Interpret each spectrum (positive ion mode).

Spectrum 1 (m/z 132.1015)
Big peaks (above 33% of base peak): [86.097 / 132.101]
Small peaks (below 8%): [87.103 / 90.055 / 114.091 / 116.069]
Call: Composition C6H14NO2+; not identified further. Likely class: Carboxylic acids and derivatives. (p = 1.00). It comes off at 0.3 min.
Peak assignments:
- 132.101 C6H14NO2+ (precursor)
- 114.091 C6H12NO+ (H2O lost)
- 86.097 C5H12N+ (CH2O2 lost)

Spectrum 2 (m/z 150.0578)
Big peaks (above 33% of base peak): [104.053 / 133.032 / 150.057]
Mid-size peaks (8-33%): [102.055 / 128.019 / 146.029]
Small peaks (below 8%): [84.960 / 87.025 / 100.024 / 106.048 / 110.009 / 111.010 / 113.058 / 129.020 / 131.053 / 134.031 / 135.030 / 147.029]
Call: [M+H]+ of C5H11NO2S: Methionine, CSCCC(N)C(=O)O. Likely class: Carboxylic acids and derivatives. (p = 0.90). It comes off at 0.3 min.
Peak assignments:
- 150.057 C5H12NO2S+ (precursor)
- 133.032 C5H9O2S+ (NH3 lost)
- 104.053 C4H10NS+ (CH2O2 lost)
- 102.055 C4H8NO2+ (CH4S lost)
Possible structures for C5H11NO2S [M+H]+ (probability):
- Methionine, CSCCC(N)C(=O)O: 90%
- other: 10%

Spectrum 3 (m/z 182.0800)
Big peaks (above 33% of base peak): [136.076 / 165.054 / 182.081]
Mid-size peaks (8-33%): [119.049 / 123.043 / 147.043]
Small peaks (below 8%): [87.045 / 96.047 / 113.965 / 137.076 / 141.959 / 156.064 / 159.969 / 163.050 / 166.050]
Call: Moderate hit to Tyrosine, NC(Cc1ccc(O)cc1)C(=O)O; C9H11NO3 as [M+H]+. The formula is firmer than the structure. Class: Carboxylic acids and derivatives. It comes off at 0.4 min.
Peak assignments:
- 182.081 C9H12NO3+ (precursor)
- 165.054 C9H9O3+ (NH3 lost)
- 147.043 C9H7O2+ (H2O + NH3 lost)
- 136.076 C8H10NO+ (CH2O2 lost)
- 123.043 C7H7O2+ (C2H5NO lost)
- 119.049 C8H7O+ (CH5NO2 lost)

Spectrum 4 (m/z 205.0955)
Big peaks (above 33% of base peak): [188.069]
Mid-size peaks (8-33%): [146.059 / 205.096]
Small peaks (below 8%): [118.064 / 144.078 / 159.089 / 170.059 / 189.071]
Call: Putatively Tryptophan (C11H12N2O2, [M+H]+): NC(Cc1c[nH]c2ccccc12)C(=O)O The isomer O=C(O)CNCc1c[nH]c2ccccc12 fits about as well. Belongs to Organoheterocyclic compounds / Indoles and derivatives. It comes off at 1.9 min.
Peak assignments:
- 205.096 C11H13N2O2+ (precursor)
- 188.069 C11H10NO2+ (NH3 lost)
- 170.059 C11H8NO+ (H2O + NH3 lost)
- 146.059 C9H8NO+ (C2H5NO lost)
- 118.064 C8H8N+ (C3H5NO2 lost)

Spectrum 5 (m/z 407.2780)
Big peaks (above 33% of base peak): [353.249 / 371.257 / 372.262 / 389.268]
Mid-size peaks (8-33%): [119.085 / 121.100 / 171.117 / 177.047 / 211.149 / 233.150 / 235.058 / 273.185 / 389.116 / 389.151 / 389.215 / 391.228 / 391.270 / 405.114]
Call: The ion is best explained as C24H39O5+. It comes off at 3.9 min.
Peak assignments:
- 389.268 C24H37O4+ (H2O lost)
- 371.257 C24H35O3+ (2 H2O lost)
- 353.249 C24H33O2+ (3 H2O lost)
- 273.185 C18H25O2+
- 233.150 C15H21O2+
- 211.149 C16H19+
- 171.117 C13H15+
- 121.100 C9H13+
- 119.085 C9H11+

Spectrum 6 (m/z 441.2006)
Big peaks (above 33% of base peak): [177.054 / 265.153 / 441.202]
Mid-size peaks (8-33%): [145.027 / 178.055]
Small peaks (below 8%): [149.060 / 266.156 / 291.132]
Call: [M+H]+, C24H28N2O6, COc1cc(C=CC(=O)NCCCCNC(=O)C=Cc2ccc(O)c(OC)c2)ccc1O, Diferuloyl putrescine [level 2]. Class: Benzenoids / Phenols. It comes off at 4.1 min.
Peak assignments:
- 441.202 C24H29N2O6+ (precursor)
- 265.153 C14H21N2O3+ (piece *NCCCCNC(=O)C=Cc1ccc(O)c(OC)c1)
- 177.054 C10H9O3+ feruloyl acylium
- 149.060 C9H9O2+ (piece *C=Cc1ccc(O)c(OC)c1)
- 145.027 C9H5O2+

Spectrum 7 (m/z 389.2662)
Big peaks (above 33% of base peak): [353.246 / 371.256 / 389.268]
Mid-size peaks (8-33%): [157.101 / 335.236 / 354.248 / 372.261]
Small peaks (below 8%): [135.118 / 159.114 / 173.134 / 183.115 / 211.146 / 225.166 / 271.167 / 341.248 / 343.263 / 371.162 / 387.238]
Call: Composition C24H37O4+; not identified further. Likely class: Steroids and steroid derivatives. (p = 1.00). It comes off at 4.4 min.
Peak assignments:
- 389.268 C24H37O4+ (precursor)
- 371.256 C24H35O3+ (H2O lost)
- 353.246 C24H33O2+ (2 H2O lost)
- 343.263 C23H35O2+ (CH2O2 lost)
- 341.248 C23H33O2+ (CH4O2 lost)
- 335.236 C24H31O+ (3 H2O lost)
- 211.146 C16H19+
- 183.115 C14H15+
- 157.101 C12H13+

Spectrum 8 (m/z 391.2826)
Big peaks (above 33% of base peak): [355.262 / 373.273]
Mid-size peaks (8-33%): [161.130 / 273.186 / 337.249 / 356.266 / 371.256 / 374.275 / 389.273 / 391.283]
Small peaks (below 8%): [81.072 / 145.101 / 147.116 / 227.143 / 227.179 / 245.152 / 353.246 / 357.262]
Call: Composition C24H39O4+; not identified further. Likely class: Steroids and steroid derivatives. (p = 1.00). It comes off at 5.0 min.
Peak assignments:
- 391.283 C24H39O4+ (precursor)
- 373.273 C24H37O3+ (H2O lost)
- 355.262 C24H35O2+ (2 H2O lost)
- 337.249 C24H33O+ (3 H2O lost)
- 273.186 C18H25O2+
- 245.152 C16H21O2+
- 227.179 C17H23+
- 161.130 C12H17+
- 147.116 C11H15+
- 145.101 C11H13+

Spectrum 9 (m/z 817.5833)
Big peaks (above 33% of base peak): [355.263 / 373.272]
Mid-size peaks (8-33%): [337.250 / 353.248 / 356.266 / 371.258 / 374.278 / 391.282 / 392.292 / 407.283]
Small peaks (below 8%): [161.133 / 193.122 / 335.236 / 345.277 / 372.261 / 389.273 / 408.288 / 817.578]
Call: Composition C48H81O10+; not identified further. Likely class: Steroids and steroid derivatives. (p = 1.00). It comes off at 5.3 min.
Peak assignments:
- 817.578 C48H81O10+ (precursor)
- 391.282 C24H39O4+
- 373.272 C24H37O3+
- 371.258 C24H35O3+
- 355.263 C24H35O2+
- 353.248 C24H33O2+
- 345.277 C23H37O2+
- 337.250 C24H33O+
- 335.236 C24H31O+
- 193.122 C12H17O2+
- 161.133 C12H17+
Possible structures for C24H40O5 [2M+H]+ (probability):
- Muricholic acid, CC(CCC(=O)O)C1CCC2C3C(O)C(O)C4CC(O)CCC4(C)C3CCC12C: 30%
- CC(CCC(=O)O)C1CCC2C3C(O)CC4CC(O)CCC4(C)C3C(O)CC12C: 7%
- other: 63%

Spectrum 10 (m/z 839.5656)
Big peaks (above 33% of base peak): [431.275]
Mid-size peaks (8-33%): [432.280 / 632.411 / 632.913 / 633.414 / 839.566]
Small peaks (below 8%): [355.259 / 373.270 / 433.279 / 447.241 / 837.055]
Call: Composition C48H80NaO10+; not identified further. Likely class: Steroids and steroid derivatives. (p = 1.00). It comes off at 5.4 min.
Peak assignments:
- 839.566 C48H80NaO10+ (precursor)
- 633.414 C38H58NaO6+

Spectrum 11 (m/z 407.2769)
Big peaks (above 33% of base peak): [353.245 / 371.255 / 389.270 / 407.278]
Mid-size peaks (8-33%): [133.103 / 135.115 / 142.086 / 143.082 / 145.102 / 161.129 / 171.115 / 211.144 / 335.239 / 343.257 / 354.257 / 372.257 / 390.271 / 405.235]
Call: Composition C24H39O5+; not identified further. (p = 0.99). It comes off at 5.5 min.
Peak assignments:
- 407.278 C24H39O5+ (precursor)
- 389.270 C24H37O4+ (H2O lost)
- 371.255 C24H35O3+ (2 H2O lost)
- 353.245 C24H33O2+ (3 H2O lost)
- 171.115 C13H15+
- 145.102 C11H13+
- 135.115 C10H15+

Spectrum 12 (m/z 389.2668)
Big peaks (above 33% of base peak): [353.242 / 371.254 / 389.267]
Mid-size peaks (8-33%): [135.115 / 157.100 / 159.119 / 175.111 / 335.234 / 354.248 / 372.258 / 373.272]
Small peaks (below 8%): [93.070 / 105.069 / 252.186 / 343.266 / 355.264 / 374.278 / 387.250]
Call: Composition C24H37O4+; not identified further. Likely class: Steroids and steroid derivatives. (p = 0.98). It comes off at 5.7 min.
Peak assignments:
- 389.267 C24H37O4+ (precursor)
- 371.254 C24H35O3+ (H2O lost)
- 353.242 C24H33O2+ (2 H2O lost)
- 335.234 C24H31O+ (3 H2O lost)
- 175.111 C12H15O+
- 157.100 C12H13+
- 135.115 C10H15+
- 105.069 C8H9+
- 93.070 C7H9+
Possible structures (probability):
- CC(CCC(=O)O)C1CCC2C3C(O)C(O)C4CC(O)CCC4(C)C3CC(O)C12C as [M+H-2H2O]+: 7%
- 3,12-Diketocholanic acid, CC(CCC(=O)O)C1CCC2C3CCC4CC(=O)CCC4(C)C3CC(=O)C12C as [M+H]+: 6%
- 3,6-Diketocholanic acid, CC(CCC(=O)O)C1CCC2C3CC(=O)C4CC(=O)CCC4(C)C3CCC12C as [M+H]+: 4%
- other: 83%

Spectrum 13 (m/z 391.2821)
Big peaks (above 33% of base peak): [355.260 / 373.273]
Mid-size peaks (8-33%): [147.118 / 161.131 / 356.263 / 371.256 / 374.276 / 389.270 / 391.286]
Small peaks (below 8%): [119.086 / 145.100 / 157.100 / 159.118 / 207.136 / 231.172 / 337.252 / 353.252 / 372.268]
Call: Composition C24H39O4+; not identified further. Likely class: Steroids and steroid derivatives. (p = 1.00). It comes off at 5.7 min.
Peak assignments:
- 391.286 C24H39O4+ (precursor)
- 373.273 C24H37O3+ (H2O lost)
- 355.260 C24H35O2+ (2 H2O lost)
- 337.252 C24H33O+ (3 H2O lost)
- 231.172 C16H23O+
- 207.136 C13H19O2+
- 161.131 C12H17+
- 157.100 C12H13+
- 147.118 C11H15+
- 145.100 C11H13+
- 119.086 C9H11+

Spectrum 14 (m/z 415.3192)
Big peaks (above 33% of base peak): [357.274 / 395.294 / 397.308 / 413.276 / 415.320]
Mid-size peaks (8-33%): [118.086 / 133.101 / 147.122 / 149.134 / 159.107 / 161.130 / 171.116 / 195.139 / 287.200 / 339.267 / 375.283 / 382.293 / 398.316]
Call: Composition C27H43O3+; not identified further. (p = 0.93). It comes off at 5.9 min.
Peak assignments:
- 415.320 C27H43O3+ (precursor)
- 397.308 C27H41O2+ (H2O lost)
- 375.283 C24H39O3+ (C3H4 lost)
- 357.274 C24H37O2+ (C3H6O lost)
- 339.267 C24H35O+ (C3H8O2 lost)
- 287.200 C19H27O2+
- 195.139 C12H19O2+
- 171.116 C13H15+
- 149.134 C11H17+
- 133.101 C10H13+

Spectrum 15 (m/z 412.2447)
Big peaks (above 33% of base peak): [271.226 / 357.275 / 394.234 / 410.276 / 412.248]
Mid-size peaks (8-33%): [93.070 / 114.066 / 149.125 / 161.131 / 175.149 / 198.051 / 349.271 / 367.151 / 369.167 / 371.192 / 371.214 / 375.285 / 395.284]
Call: [M+H]+ of LPE 13:0, C18H38NO7P (rule-based lipid annotation). It comes off at 6.3 min.
Peak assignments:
- 412.248 C18H39NO7P+ (precursor)
- 394.234 C18H37NO6P+ (H2O lost)
- 371.214 C16H36O7P+ (C2H3N lost)
- 271.226 C16H31O3+
- 198.051 C5H13NO5P+
- 175.149 C13H19+
- 161.131 C12H17+
- 93.070 C7H9+

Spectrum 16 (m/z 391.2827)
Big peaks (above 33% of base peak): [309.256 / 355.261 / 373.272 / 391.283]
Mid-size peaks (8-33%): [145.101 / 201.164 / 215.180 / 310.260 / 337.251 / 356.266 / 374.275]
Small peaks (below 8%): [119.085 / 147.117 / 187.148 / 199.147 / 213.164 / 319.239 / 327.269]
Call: C24H38O4, seen as [M+H]+. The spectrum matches 12-Ketolithocholic acid, CC(CCC(=O)O)C1CCC2C3CCC4CC(O)CCC4(C)C3CC(=O)C12C (MSI level 2). (Steroids and steroid derivatives). It comes off at 6.3 min.
Peak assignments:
- 391.283 C24H39O4+ (precursor)
- 373.272 C24H37O3+ (H2O lost)
- 355.261 C24H35O2+ (2 H2O lost)
- 337.251 C24H33O+ (3 H2O lost)
- 327.269 C23H35O+ (CH2O2 + H2O lost)
- 319.239 C24H31+ (H8O4 lost)
- 309.256 C23H33+ (CH6O4 lost)
- 215.180 C16H23+
- 213.164 C16H21+
- 201.164 C15H21+
- 199.147 C15H19+
- 145.101 C11H13+

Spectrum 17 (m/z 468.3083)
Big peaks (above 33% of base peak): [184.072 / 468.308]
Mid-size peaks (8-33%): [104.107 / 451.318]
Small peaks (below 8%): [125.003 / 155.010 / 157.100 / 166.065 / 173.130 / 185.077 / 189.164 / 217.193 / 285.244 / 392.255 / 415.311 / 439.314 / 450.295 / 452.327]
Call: [M+H]+ of LPC 14:0, C22H46NO7P (rule-based lipid annotation). Branching and the place of the chain on the backbone are not determined. It comes off at 6.8 min.
Peak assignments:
- 468.308 C22H47NO7P+ (precursor)
- 450.295 C22H45NO6P+ (H2O lost)
- 392.255 C19H39NO5P+ (C3H8O2 lost)
- 217.193 C16H25+
- 189.164 C14H21+
- 184.072 C5H15NO4P+
- 173.130 C13H17+
- 166.065 C12H8N+
- 157.100 C12H13+
- 155.010 C3H8O5P+
- 104.107 C5H14NO+

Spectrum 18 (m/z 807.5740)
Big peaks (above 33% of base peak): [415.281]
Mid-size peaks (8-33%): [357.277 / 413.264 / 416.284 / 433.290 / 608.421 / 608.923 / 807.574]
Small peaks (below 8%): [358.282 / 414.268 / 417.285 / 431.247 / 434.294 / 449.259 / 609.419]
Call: Composition C48H80NaO8+; not identified further. Likely class: Steroids and steroid derivatives. (p = 1.00). It comes off at 6.9 min.
Peak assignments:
- 807.574 C48H80NaO8+ (precursor)
- 449.259 C27H38NaO4+

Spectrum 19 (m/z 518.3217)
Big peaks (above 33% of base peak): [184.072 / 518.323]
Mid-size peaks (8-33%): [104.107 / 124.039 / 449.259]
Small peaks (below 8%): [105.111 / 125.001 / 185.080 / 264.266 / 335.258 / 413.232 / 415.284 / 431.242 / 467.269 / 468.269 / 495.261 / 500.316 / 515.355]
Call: lysophosphatidylcholine; LPC 18:3; C26H48NO7P; [M+H]+. It comes off at 7.0 min.
Peak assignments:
- 518.323 C26H49NO7P+ (precursor)
- 500.316 C26H47NO6P+ (H2O lost)
- 335.258 C21H35O3+
- 264.266 C18H34N+
- 185.080 C9H13O4+
- 184.072 C5H15NO4P+
- 125.001 C2H6O4P+
- 124.039 C6H6NO2+
- 104.107 C5H14NO+

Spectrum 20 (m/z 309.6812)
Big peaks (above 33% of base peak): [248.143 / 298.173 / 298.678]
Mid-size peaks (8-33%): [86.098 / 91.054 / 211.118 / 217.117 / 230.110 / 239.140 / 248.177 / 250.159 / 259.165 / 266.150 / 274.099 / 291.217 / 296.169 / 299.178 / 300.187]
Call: Unassigned. It comes off at 7.3 min.

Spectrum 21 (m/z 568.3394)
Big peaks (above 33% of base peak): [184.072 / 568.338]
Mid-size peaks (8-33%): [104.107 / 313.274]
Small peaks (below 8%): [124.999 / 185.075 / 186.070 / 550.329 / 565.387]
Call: lysophosphatidylcholine; LPC 22:6; C30H50NO7P; [M+H]+. It comes off at 7.4 min.
Peak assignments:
- 568.338 C30H51NO7P+ (precursor)
- 550.329 C30H49NO6P+ (H2O lost)
- 313.274 C19H37O3+
- 184.072 C5H15NO4P+
- 124.999 C2H6O4P+
- 104.107 C5H14NO+

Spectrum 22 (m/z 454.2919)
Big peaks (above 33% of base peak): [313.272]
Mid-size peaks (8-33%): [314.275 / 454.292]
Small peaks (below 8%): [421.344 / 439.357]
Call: Level 3: LPE 16:0 | C21H44NO7P | [M+H]+. It comes off at 7.4 min.
Peak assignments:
- 454.292 C21H45NO7P+ (precursor)
- 313.272 C19H37O3+

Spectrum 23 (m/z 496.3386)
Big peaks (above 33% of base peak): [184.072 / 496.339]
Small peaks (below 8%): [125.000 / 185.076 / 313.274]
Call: Composition C24H51NO7P+; not identified further. Likely class: Glycerophospholipids. (p = 0.99). It comes off at 7.5 min.
Peak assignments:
- 496.339 C24H51NO7P+ (precursor)
- 184.072 C5H15NO4P+
- 125.000 C2H6O4P+

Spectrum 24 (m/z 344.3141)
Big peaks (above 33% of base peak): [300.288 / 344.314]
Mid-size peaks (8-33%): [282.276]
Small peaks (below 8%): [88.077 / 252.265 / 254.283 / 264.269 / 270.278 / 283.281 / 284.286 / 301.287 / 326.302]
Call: C20H42NO3+; most likely C20H41NO3 as [M+H]+. No structure assigned. (p = 0.74). It comes off at 7.5 min.
Peak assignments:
- 344.314 C20H42NO3+ (precursor)
- 326.302 C20H40NO2+ (H2O lost)
- 300.288 C18H38NO2+ (C2H4O lost)
- 282.276 C18H36NO+ (C2H6O2 lost)
- 270.278 C17H36NO+ (C3H6O2 lost)
- 264.269 C18H34N+ (C2H8O3 lost)
- 252.265 C17H34N+ (C3H8O3 lost)
- 88.077 C4H10NO+
Possible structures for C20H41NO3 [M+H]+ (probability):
- 4-(hydroxymethyl)-2-methyl-6-tetradecyl-1,3-oxazinan-5-ol, CCCCCCCCCCCCCCC1OC(C)NC(CO)C1O: 10%
- other: 90%

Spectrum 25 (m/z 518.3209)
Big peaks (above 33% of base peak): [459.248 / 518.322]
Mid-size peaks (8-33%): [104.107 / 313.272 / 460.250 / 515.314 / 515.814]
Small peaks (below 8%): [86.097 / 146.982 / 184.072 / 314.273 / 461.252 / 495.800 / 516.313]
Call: C24H50NO7P, [M+Na]+: LPC 16:0 or an isomer (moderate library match). Compound class: lysophosphatidylcholine. It comes off at 7.6 min.
Peak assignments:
- 518.322 C24H50NNaO7P+ (precursor)
- 459.248 C21H41NaO7P+ (C3H9N lost)
- 313.272 C19H37O3+
- 146.982 C2H5NaO4P+
- 104.107 C5H14NO+
- 86.097 C5H12N+

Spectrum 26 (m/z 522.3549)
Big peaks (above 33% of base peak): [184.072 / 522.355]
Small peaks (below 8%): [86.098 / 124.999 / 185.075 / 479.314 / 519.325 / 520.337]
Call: Composition C26H53NO7P+; not identified further. Likely class: Glycerophospholipids. (p = 1.00). It comes off at 7.7 min.
Peak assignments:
- 522.355 C26H53NO7P+ (precursor)
- 184.072 C5H15NO4P+
- 124.999 C2H6O4P+

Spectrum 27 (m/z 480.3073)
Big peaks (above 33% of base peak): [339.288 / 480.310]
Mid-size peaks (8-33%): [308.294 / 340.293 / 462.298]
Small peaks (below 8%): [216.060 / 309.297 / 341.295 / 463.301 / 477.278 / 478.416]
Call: LPE 18:1, C23H46NO7P, [M+H]+; lysophosphatidylethanolamine by its class-specific fragments. The chain is known only by its carbons and double bonds. It comes off at 7.8 min.
Peak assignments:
- 480.310 C23H47NO7P+ (precursor)
- 462.298 C23H45NO6P+ (H2O lost)
- 339.288 C21H39O3+
- 308.294 C20H38NO+
- 216.060 C5H15NO6P+

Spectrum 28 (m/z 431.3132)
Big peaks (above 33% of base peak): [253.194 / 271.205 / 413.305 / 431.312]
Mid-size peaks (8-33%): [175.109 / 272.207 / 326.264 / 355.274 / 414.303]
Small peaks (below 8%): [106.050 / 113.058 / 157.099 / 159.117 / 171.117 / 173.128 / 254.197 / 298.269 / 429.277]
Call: C27H43O4+; most likely C27H42O4 as [M+H]+. No structure assigned. Likely class: Steroids and steroid derivatives. (p = 0.92). It comes off at 7.8 min.
Peak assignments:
- 431.312 C27H43O4+ (precursor)
- 413.305 C27H41O3+ (H2O lost)
- 271.205 C19H27O+
- 253.194 C19H25+
- 175.109 C12H15O+
- 171.117 C13H15+
- 159.117 C12H15+
- 157.099 C12H13+
- 113.058 C6H9O2+

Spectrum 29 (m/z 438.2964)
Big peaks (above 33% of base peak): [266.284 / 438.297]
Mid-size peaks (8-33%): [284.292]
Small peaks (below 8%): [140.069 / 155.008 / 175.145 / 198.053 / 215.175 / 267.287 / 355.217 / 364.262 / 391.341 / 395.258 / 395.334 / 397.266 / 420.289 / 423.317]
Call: Level 3: C21H44NO6P | [M+H]+ | LPE O-16:1 or isomer. The chain is known only by its carbons and double bonds. Compound class: ether lysophosphatidylethanolamine. It comes off at 7.8 min.
Peak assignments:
- 438.297 C21H45NO6P+ (precursor)
- 420.289 C21H43NO5P+ (H2O lost)
- 364.262 C18H39NO4P+ (C3H6O2 lost)
- 284.292 C18H38NO+
- 266.284 C18H36N+
- 155.008 C3H8O5P+

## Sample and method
Source: Mus musculus
Acquired on: maXis
Preparation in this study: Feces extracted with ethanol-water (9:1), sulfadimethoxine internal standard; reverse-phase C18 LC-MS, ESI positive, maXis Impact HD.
Sample: strain: C57Bl/6; material: feces; extract: ethanol-water (9:1); time: 2 months; treatment: normal chow diet; method: reverse phase C18, ESI positive, maXis Impact HD; antibiotics: none
Data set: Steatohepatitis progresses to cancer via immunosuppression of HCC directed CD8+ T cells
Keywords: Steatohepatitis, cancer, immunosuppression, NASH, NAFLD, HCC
